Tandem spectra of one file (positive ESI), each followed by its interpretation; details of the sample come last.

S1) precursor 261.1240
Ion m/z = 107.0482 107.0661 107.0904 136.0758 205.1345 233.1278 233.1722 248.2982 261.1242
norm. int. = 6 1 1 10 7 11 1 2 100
assignment = [C7H7O+ (loss of C7H10N2O2)] - - [C8H10NO+ (loss of C6H7NO2)] [C12H17N2O+ (loss of C2O2)] [C13H17N2O2+ (loss of CO)] - - [C14H17N2O3+ precursor]
Result: [M+H]+ of C14H16N2O3: cyclo(tyrosyl-prolyl), O=C1NC(Cc2ccc(O)cc2)C(=O)N2CCCC12, or an isomer much like it. Likely class: Carboxylic acids and derivatives. (p = 0.97). Elutes at 1.5 min.
Possible structures for C14H16N2O3 [M+H]+ (probability): cyclo(tyrosyl-prolyl), O=C1NC(Cc2ccc(O)cc2)C(=O)N2CCCC12 97% | none of these 3%

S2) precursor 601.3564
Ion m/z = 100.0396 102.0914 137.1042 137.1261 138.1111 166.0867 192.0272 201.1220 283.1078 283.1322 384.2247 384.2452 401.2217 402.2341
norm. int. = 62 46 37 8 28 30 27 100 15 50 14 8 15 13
assignment = [C4H6NO2+] [C5H12NO+] - - - [C9H12NO2+] - [C9H17N2O3+] [C16H15N2O3+] [C18H19O3+] - [C14H34N5O7+] [C14H33N4O9+] [C17H32N5O6+ (loss of C10H17NO3)]
Result: [M+H]+ of C27H48N6O9: deferrioxamine E, O=C1CCC(O)=NCCCCCN(O)C(=O)CCC(O)=NCCCCCN(O)C(=O)CCC(O)=NCCCCCN1O. Likely class: Macrolactams. (p = 0.91). Elutes at 1.9 min.
Possible structures for C27H48N6O9 [M+H]+ (probability): deferrioxamine E, O=C1CCC(O)=NCCCCCN(O)C(=O)CCC(O)=NCCCCCN(O)C(=O)CCC(O)=NCCCCCN1O 91% | none of these 9%

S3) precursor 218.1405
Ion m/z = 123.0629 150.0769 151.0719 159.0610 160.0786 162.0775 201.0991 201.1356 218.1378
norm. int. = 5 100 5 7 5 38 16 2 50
assignment = - [C6H8N5+ (loss of C5H8)] - - - [C7H8N5+ (loss of C4H8)] - - [C11H16N5+ precursor]
Result: C11H16N5+; most likely C11H15N5 as [M+H]+. No structure assigned. (p = 0.97). Elutes at 2.0 min.
Possible structures for C11H15N5 [M+H]+ (probability): 9-methyl-N-(3-methylbut-2-enyl)purin-6-amine, CC(C)=CCNc1ncnc2c1ncn2C 50% | CC(C)=CCNc1ncnc2c1cnn2C 7% | 7-methyl-N-(3-methylbut-2-enyl)purin-6-amine, CC(C)=CCNc1ncnc2ncn(C)c12 7% | none of these 36%

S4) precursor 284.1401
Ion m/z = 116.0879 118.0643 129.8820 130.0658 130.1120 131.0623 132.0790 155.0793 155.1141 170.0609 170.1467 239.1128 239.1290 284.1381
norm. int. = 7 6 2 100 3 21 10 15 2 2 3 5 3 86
assignment = - [C8H8N+ (loss of C8H10N2O2)] - [C9H8N+ indolylmethyl (quinolinium)] - - - - - [C11H8NO+ (loss of C5H10N2O)] - - - [C16H18N3O2+ precursor]
Result: cyclo(L-Trp-L-Pro), C16H17N3O2, [M+H]+, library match (level 2). SMILES O=C1NC(Cc2c[nH]c3ccccc23)C(=O)N2CCCC12. (Carboxylic acids and derivatives). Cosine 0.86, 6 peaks. Elutes at 2.1 min.

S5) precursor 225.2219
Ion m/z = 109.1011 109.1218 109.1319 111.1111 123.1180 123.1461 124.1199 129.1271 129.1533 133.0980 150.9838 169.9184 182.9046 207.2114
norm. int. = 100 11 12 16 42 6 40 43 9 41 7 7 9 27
assignment = [C8H13+ (loss of C7H16O)] - - - - - - [C8H17O+ (loss of C7H12)] - - - - - [C15H27+ (loss of H2O)]
Result: Ion formula C15H29O+; adduct and structure open. (p = 0.98). Elutes at 4.0 min.

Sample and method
Source: Salinispora fenicalii
MS platform: 6520 Quadrupole Time-of-Flight LC/MS
Preparation in this study: Cultures grown in A1 medium, extracted with ethyl acetate at day 7 and 12; LC-MS on an Agilent 6520 Q-TOF, positive ionization.
This injection: medium: A1 medium; strain: CNT_569; time: day 7; extract: ethyl acetate; setting: isolation site: Fiji
Title: Salinispora chemotyping project
Repository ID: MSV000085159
